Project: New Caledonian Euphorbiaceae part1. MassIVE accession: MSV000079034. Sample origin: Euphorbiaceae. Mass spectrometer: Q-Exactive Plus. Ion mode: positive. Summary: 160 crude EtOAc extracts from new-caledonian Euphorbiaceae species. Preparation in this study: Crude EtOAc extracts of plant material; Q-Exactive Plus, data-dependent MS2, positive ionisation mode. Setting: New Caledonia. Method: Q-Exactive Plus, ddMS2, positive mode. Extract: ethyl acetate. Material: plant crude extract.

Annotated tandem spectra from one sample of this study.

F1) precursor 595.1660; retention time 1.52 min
m/z 295.0597 -- 39 C17H11O5+; 307.0600 -- 32 C18H11O5+; 325.0703 -- 100 C18H13O6+; 337.0702 -- 69 C19H13O6+; 349.0704 -- 43; 379.0810 -- 64; 391.0810 -- 39; 403.0813 -- 34; 409.0917 -- 28; 421.0921 -- 25
Call: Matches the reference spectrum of Vicenin 2. Formula C27H30O15, ion [M+H]+, structure O=c1cc(-c2ccc(O)cc2)oc2c(C3OC(CO)C(O)C(O)C3O)c(O)c(C3OC(CO)C(O)C(O)C3O)c(O)c12.

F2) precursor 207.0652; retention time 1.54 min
m/z 91.0546 -- 34 C7H7+ benzyl/tropylium; 119.0492 -- 100 C8H7O+ (loss of C3H4O3); 147.0439 -- 89 C9H7O2+ coumaroyl acylium; 157.0395 -- 10; 175.0388 -- 81 C10H7O3+ (loss of CH4O); 178.0861 -- 13; 179.0699 -- 10 C10H11O3+ (loss of CO); 184.9687 -- 7; 192.0415 -- 30 C10H8O4+•; 207.0650 -- 32 C11H11O4+ (precursor)
Call: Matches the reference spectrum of Sinapic acid. Formula C11H12O5, ion [M+H-H2O]+, structure COc1cc(C=CC(=O)O)cc(OC)c1O.

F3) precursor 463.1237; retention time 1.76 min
m/z 313.0704 -- 100 C17H13O6+; 314.0739 -- 14; 339.0861 -- 24 C19H15O6+; 343.0809 -- 40 C18H15O7+; 344.0842 -- 6; 353.1017 -- 22 C20H17O6+; 367.0811 -- 20 C20H15O7+ (loss of C2H8O4); 379.0810 -- 8 C21H15O7+ (loss of CH8O4); 391.0810 -- 13 C22H15O7+ (loss of H8O4); 409.0917 -- 6 C22H17O8+ (loss of 3 H2O)
Call: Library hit: Swertiajaponin; C22H22O11; [M+H]+; COc1cc2oc(-c3ccc(O)c(O)c3)cc(=O)c2c(O)c1C1OC(CO)C(O)C(O)C1O. Could also be Isoscoparin (COc1cc(-c2cc(=O)c3c(O)c(C4OC(CO)C(O)C(O)C4O)c(O)cc3o2)ccc1O).

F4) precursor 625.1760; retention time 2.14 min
m/z 71.0497 -- 13 C4H7O+; 85.0288 -- 20 C4H5O2+; 97.0290 -- 2 C5H5O2+; 129.0546 -- 3 C6H9O3+; 302.0420 -- 1; 317.0654 -- 100 C16H13O7+; 318.0687 -- 11; 327.0862 -- 1; 328.0888 -- 2; 358.1008 -- 2
Call: [M+H]+, C28H32O16, COc1cc(-c2oc3cc(O)cc(O)c3c(=O)c2OC2OC(COC3OC(C)C(O)C(O)C3O)C(O)C(O)C2O)ccc1O, isorhamnetin-3-O-rutinoside [level 2] Stereochemistry is not determined. Belongs to Flavonoids.

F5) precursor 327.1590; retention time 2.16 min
m/z 103.0544 -- 7 C8H7+; 121.0648 -- 8 C8H9O+; 131.0491 -- 22 C9H7O+; 133.0647 -- 39 C9H9O+; 135.0803 -- 12 C9H11O+; 137.0596 -- 100 C8H9O2+; 138.0630 -- 6; 145.0646 -- 9 C10H9O+; 151.0752 -- 16 C9H11O2+; 163.0751 -- 65 C10H11O2+
Call: Neutral formula C20H26O6 ([M+H-2H2O]+); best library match Secoisolariciresinol, SMILES COc1cc(CC(CO)C(CO)Cc2ccc(O)c(OC)c2)ccc1O.

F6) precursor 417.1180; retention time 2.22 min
m/z 297.0755 -- 100 C17H13O5+; 311.0906 -- 15; 319.0962 -- 13; 323.0910 -- 34; 327.0859 -- 46 C18H15O6+ (loss of C3H6O3); 335.0911 -- 62 C20H15O5+ (loss of CH6O4); 339.0860 -- 17 C19H15O6+ (loss of C2H6O3); 351.0862 -- 34 C20H15O6+ (loss of CH6O3); 363.0858 -- 67 C21H15O6+ (loss of 3 H2O); 381.0970 -- 24 C21H17O7+ (loss of 2 H2O)
Call: Tentative: Puerarin (C21H20O9, [M+H]+), O=c1c(-c2ccc(O)cc2)coc2c(C3OC(CO)C(O)C(O)C3O)c(O)ccc12, or a close isomer. (Isoflavonoids)

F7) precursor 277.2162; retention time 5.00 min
m/z 67.0548 -- 51 C5H7+; 79.0547 -- 47 C6H7+; 81.0704 -- 65 C6H9+; 93.0702 -- 100 C7H9+; 95.0859 -- 50 C7H11+; 107.0858 -- 71 C8H11+; 121.1013 -- 56; 133.1011 -- 32; 135.1168 -- 60; 277.2160 -- 49 C18H29O2+ (precursor)
Call: [M+H]+ of FA 18:4, C18H28O2; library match, given at the level the spectrum supports.

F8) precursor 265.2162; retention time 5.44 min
m/z 67.0548 -- 87 C5H7+; 69.0705 -- 10 C5H9+; 81.0704 -- 100 C6H9+; 93.0702 -- 16 C7H9+; 95.0859 -- 79 C7H11+; 107.0858 -- 14 C8H11+; 109.1013 -- 28 C8H13+; 121.1013 -- 13; 123.1170 -- 16 C9H15+; 135.1168 -- 18
Call: Lipid FA 17:2;O (C17H30O3, [M+H-H2O]+), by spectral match. (fatty acid)

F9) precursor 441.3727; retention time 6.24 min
m/z 81.0703 -- 68 C6H9+; 95.0858 -- 74 C7H11+; 99.0807 -- 45; 107.0857 -- 45 C8H11+; 109.1013 -- 100 C8H13+; 121.1013 -- 49; 135.1167 -- 43; 149.1322 -- 39 C11H17+; 161.1323 -- 44 C12H17+; 187.1477 -- 36 C14H19+
Call: Level 3: C30H48O2 | [M+H]+ | 22-Hydoxy-2-hopen-1-one or isomer | CC(C)(O)C1CCC2(C)C1CCC1(C)C2CCC2C3(C)C(=O)C=CC(C)(C)C3CCC21C

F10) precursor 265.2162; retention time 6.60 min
m/z 67.0548 -- 84 C5H7+; 69.0705 -- 11 C5H9+; 81.0703 -- 100 C6H9+; 93.0703 -- 11 C7H9+; 95.0859 -- 86 C7H11+; 107.0857 -- 11 C8H11+; 109.1014 -- 71 C8H13+; 121.1012 -- 12; 123.1169 -- 34 C9H15+; 135.1167 -- 11
Call: [M+H-H2O]+ of FA 17:2;O, C17H30O3; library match, given at the level the spectrum supports. The places of the oxygens and of any double bond are not determined. (fatty acid)

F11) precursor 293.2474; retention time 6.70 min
m/z 67.0548 -- 71 C5H7+; 69.0704 -- 18 C5H9+; 81.0703 -- 100 C6H9+; 93.0701 -- 22 C7H9+; 95.0858 -- 95 C7H11+; 107.0857 -- 17 C8H11+; 109.1013 -- 41 C8H13+; 121.1011 -- 18; 123.1167 -- 19 C9H15+; 135.1166 -- 15
Call: FA 18:3 methyl ester, C19H32O2, [M+H]+ (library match). The chain is known only by its carbons and double bonds. Belongs to fatty acid ester.

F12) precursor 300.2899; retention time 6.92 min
m/z 57.0705 -- 12 C4H9+; 62.0607 -- 100 C2H8NO+; 71.0861 -- 10 C5H11+; 81.0704 -- 4 C6H9+; 83.0859 -- 3 C6H11+; 85.1015 -- 6 C6H13+; 95.0859 -- 7 C7H11+; 109.1014 -- 4 C8H13+; 282.2784 -- 5; 283.2623 -- 9
Call: Putatively Palmitoylethanolamide (C18H37NO2, [M+H]+): C(CCC)CCCCCCCCCCCC(=O)NCCO Chain, branch and double-bond positions are not determined.

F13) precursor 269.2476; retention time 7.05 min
m/z 57.0706 -- 62 C4H9+; 69.0705 -- 100 C5H9+; 81.0704 -- 60 C6H9+; 83.0860 -- 93 C6H11+; 93.0703 -- 37 C7H9+; 95.0859 -- 60 C7H11+; 97.1015 -- 67 C7H13+; 107.0858 -- 43 C8H11+; 121.1014 -- 58; 135.1168 -- 54
Call: Formula C17H32O2 ([M+H]+), rings plus double bonds: 2. No structure assigned.

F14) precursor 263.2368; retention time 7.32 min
m/z 81.0703 -- 72 C6H9+; 95.0858 -- 100 C7H11+; 107.0858 -- 41 C8H11+; 109.1013 -- 76 C8H13+; 121.1012 -- 42; 123.1168 -- 53 C9H15+; 135.1167 -- 37; 137.1323 -- 31 C10H17+; 149.1323 -- 45 C11H17+; 245.2261 -- 34 C18H29+ (loss of H2O)
Call: C18H32O2, seen as [M+H-H2O]+: FA 18:2. The chain is known only by its carbons and double bonds.
